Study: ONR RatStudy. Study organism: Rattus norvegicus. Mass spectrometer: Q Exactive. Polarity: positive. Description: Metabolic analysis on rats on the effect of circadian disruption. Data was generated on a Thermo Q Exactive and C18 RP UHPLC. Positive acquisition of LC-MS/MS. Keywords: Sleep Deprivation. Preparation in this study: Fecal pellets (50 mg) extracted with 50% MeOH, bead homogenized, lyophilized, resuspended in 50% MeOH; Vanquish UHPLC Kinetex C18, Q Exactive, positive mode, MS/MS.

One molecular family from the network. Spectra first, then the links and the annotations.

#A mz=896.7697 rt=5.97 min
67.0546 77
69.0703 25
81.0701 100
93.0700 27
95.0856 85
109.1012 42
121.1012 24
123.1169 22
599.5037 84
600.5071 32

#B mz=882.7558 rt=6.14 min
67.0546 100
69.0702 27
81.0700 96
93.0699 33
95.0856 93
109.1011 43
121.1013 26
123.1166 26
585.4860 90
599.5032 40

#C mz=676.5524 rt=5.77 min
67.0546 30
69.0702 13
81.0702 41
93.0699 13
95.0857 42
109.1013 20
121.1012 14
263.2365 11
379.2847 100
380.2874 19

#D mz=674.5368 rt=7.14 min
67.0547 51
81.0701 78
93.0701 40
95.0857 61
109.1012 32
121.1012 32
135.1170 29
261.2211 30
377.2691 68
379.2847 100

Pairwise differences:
C to A: +220.2173, +C16H28
C to B: +206.2034, +C15H26
D to C: +2.0156, +H2

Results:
A: triacylglycerol; TG 54:6; C57H98O6; [M+NH4]+.
C: Best ion formula, uncertain: C41H74NO6+.
B: triacylglycerol; TG 53:6; C56H96O6; [M+NH4]+.
D: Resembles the [M+NH4]+ spectrum of DG 36:5 (m/z 632.5249); the precursor differs by +C2H2O. Likely C41H68O6, observed as [M+NH4]+. The link is tentative.
